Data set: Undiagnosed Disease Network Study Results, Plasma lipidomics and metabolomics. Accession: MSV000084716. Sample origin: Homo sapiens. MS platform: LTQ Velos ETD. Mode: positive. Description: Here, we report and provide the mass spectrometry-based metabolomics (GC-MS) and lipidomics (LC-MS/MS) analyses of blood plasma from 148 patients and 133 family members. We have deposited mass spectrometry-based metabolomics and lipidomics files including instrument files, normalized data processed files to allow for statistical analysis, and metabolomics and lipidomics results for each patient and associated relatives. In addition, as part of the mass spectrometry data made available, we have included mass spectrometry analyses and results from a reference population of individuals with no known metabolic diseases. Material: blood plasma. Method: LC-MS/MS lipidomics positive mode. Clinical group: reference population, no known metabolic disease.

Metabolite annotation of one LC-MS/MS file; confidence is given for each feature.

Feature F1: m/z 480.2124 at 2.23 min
194.0812	6	C10H12NO3+
285.1234	15	C16H17N2O3+ loss of C10H13NO3
287.1389	4
299.1392	4
357.1602	5	C23H21N2O2+ loss of C3H9NO4
389.1497	5	C23H21N2O4+ loss of C3H9NO2
392.1965	5	C23H26N3O3+ loss of C3H4O3
432.1679	4
435.1906	4
451.2065	7
452.2180	100	C25H30N3O5+ loss of CO
463.1865	23	C26H27N2O6+ loss of NH3
465.1879	4
480.2130	99	precursor
Assignment: C26H30N3O6+; most likely C26H29N3O6 as [M+H]+. No structure assigned. (p = 0.97)

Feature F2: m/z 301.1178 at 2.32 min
227.1181	2
229.0972	3
241.0972	23	C14H13N2O2+ loss of C2H4O2
255.1128	100	C15H15N2O2+ loss of CH2O2
257.1283	2
283.1076	37	C16H15N2O3+ loss of H2O
301.1184	23	precursor
Assignment: C16H17N2O4+; most likely C16H16N2O4 as [M+H]+. No structure assigned. (p = 0.86).
Structure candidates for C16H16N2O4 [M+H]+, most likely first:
C=CC1=C(C)C(=CC2=C(C)C(=CCC(=O)O)C(=O)N2)NC1=O (in silico): 0.05
C=CC1=C(C)C(=O)NC1=CC1=C(C)C(=CCC(=O)O)C(=O)N1 (in silico): 0.05
other: 0.90

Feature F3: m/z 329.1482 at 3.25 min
192.9534	4
227.1180	3
255.1127	100	C15H15N2O2+ loss of C3H6O2
269.1284	9	C16H17N2O2+ loss of C2H4O2
286.9950	3
297.1232	92	C17H17N2O3+ loss of CH4O
311.1752	4
329.1496	33	precursor
Assignment: C18H21N2O4+; most likely C18H20N2O4 as [M+H]+. No structure assigned. (p = 0.94).
Structure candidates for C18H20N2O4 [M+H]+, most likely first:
C=CC1=C(C)C(=O)NC1=Cc1[nH]c(C=O)c(CCC(=O)OC)c1C: 0.07
CCC1=C2CCc3c([nH]c(C=O)c3CCC(=O)OC)C=C2NC1=O: 0.07
C=CC1=C(C)C(=Cc2[nH]c(C=O)c(CCC(=O)OC)c2C)NC1=O: 0.07
other: 0.79

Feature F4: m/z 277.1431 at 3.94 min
149.0233	100	C8H5O3+ loss of C8H16O
161.0596	3
175.0753	14
203.0703	13	C12H11O3+ loss of C4H10O
221.0807	2
259.2056	2
277.1421	21	precursor
Assignment: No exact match. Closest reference: Dibutyl phthalate, CCCCOC(=O)c1ccccc1C(=O)OCCCC ([M+H]+ 279.1591), shifted by -2.0157 (-H2). That gives C16H20O4 ([M+H]+). The link is tentative.

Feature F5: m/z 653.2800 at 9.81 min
329.0965	9
385.1593	4
409.0629	7
541.1567	34	C28H24F3N2O6+ loss of C8H16
597.2186	100	C32H32F3N2O6+ loss of C4H8
653.2812	74	precursor
Assignment: Level 4: C36H39F3N2O6 | [M+H]+.

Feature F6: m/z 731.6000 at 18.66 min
124.9996	3
184.0730	100	C5H15NO4P+
185.0766	26
186.0775	11
237.0795	3
Assignment: Composition C41H84N2O6P+; not identified further. Likely class: Sphingolipids. (p = 1.00)

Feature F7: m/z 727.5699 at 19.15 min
146.9817	30	C2H5NaO4P+
522.5237	9	C34H68NO2+
544.5060	100
545.5078	6
668.4985	71	C36H72NNaO6P+ loss of C3H9N
669.5040	4
727.5712	7	precursor
Assignment: C39H81N2NaO6P+; most likely C39H81N2O6P as [M+Na]+. No structure assigned. (p = 0.94)
